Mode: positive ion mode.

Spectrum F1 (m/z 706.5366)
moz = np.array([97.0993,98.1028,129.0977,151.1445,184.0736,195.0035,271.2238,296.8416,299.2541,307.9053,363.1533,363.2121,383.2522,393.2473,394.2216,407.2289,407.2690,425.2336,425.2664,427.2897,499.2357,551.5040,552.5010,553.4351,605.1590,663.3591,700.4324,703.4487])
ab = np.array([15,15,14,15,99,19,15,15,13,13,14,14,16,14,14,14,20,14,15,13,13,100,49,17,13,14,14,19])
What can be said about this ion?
phosphatidylcholine; PC 30:0; C38H76NO8P; [M+H]+. tR 457 s.
Peak assignments: 552.5010 C34H66NO4+; 551.5040 C35H67O4+; 425.2664 C20H42O7P+; 363.1533 C16H28O7P+; 195.0035 C5H8O6P+; 184.0736 C5H15NO4P+

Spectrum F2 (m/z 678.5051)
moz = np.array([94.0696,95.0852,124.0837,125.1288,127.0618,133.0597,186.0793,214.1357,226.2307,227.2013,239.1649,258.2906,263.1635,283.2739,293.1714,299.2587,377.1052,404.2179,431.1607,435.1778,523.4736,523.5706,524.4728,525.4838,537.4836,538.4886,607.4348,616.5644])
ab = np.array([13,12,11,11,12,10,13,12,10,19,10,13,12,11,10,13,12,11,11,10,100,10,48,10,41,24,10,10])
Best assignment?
phosphatidylethanolamine; PE 31:0; C36H72NO8P; [M+H]+. Sum composition; the individual chains are not resolved. tR 624 s.
Peak assignments: 607.4348 C32H64O8P+ (loss of C4H9N); 537.4836 C34H65O4+; 525.4838 C33H65O4+; 523.4736 C33H63O4+; 299.2587 C18H35O3+; 263.1635 C16H23O3+; 239.1649 C14H23O3+; 227.2013 C14H27O2+; 95.0852 C7H11+

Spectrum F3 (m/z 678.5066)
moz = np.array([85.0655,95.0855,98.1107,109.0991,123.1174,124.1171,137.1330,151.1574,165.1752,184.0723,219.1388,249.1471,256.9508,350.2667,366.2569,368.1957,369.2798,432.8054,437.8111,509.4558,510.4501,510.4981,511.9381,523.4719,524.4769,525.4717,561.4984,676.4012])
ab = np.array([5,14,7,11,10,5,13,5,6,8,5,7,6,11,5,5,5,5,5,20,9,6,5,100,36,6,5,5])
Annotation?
The ion is C36H73NO8P+. Class: Glycerophospholipids. Estimated probability 0.97. tR 499 s.
Peak assignments: 561.4984 C33H70O4P+; 523.4719 C33H63O4+; 510.4501 C31H60NO4+; 509.4558 C32H61O4+; 369.2798 C25H37O2+; 350.2667 C21H36NO3+; 249.1471 C15H21O3+; 219.1388 C14H19O2+; 184.0723 C5H15NO4P+; 137.1330 C10H17+; 123.1174 C9H15+; 95.0855 C7H11+; 85.0655 C5H9O+

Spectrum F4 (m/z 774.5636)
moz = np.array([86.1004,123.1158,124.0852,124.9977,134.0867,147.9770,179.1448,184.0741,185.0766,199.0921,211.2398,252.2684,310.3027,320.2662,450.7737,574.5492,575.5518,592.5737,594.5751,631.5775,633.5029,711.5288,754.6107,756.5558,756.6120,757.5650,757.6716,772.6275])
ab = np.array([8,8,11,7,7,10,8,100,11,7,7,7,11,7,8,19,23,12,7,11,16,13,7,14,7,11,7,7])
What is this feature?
The ion is C42H81NO9P+. Class: Glycerophospholipids. Estimated probability 0.94. tR 596 s.
Peak assignments: 757.5650 C42H80NO8P+•; 756.5558 C42H79NO8P+ (loss of H2O); 711.5288 C41H76O7P+ (loss of CH5NO2); 575.5518 C35H76O3P+; 252.2684 C17H34N+; 123.1158 C9H15+

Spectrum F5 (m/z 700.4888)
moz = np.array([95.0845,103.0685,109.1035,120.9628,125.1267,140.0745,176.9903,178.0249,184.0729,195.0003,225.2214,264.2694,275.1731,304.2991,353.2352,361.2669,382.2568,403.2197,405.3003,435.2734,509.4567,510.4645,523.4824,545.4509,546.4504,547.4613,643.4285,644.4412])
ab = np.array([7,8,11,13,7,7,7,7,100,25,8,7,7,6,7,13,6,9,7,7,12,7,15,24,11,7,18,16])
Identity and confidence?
Level 3: PC 30:3 | C38H70NO8P | [M+H]+. tR 515 s.
Peak assignments: 643.4285 C35H64O8P+ (loss of C3H7N); 546.4504 C34H60NO4+; 523.4824 C37H63O+; 510.4645 C35H60NO+; 509.4567 C32H61O4+; 405.3003 C25H41O4+; 382.2568 C21H36NO5+; 304.2991 C21H38N+; 264.2694 C18H34N+; 225.2214 C15H29O+; 184.0729 C5H15NO4P+; 178.0249 C5H9NO4P+; 95.0845 C7H11+

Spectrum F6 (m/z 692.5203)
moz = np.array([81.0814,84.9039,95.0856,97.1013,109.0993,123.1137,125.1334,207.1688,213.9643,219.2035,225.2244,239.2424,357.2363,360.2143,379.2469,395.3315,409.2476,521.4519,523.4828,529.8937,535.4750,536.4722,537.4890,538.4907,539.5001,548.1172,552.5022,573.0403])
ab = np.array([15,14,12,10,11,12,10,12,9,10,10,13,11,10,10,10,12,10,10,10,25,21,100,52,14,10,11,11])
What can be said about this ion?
The ion is C37H75NO8P+. Class: Glycerophospholipids. Estimated probability 0.96. tR 553 s.
Peak assignments: 539.5001 C34H67O4+; 537.4890 C34H65O4+; 535.4750 C34H63O4+; 521.4519 C33H61O4+; 379.2469 C22H35O5+; 125.1334 C9H17+; 97.1013 C7H13+; 95.0856 C7H11+

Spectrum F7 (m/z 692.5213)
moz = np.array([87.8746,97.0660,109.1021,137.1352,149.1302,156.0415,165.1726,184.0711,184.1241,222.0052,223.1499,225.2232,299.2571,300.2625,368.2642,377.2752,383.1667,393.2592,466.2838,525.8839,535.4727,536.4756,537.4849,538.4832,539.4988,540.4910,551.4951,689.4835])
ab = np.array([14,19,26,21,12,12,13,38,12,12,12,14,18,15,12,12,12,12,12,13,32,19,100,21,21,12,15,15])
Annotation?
The ion is C37H75NO8P+. Class: Glycerophospholipids. Estimated probability 0.90. tR 529 s.
Peak assignments: 539.4988 C34H67O4+; 538.4832 C33H64NO4+; 537.4849 C34H65O4+; 536.4756 C30H67NO4P+; 535.4727 C34H63O4+; 299.2571 C18H35O3+; 156.0415 C3H11NO4P+; 109.1021 C8H13+

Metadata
Instrument: maXis
This injection: run type: medium control
Title: Bicarbonate and Pseudomonas 3D
Keywords: 3D Microbial culture
Repository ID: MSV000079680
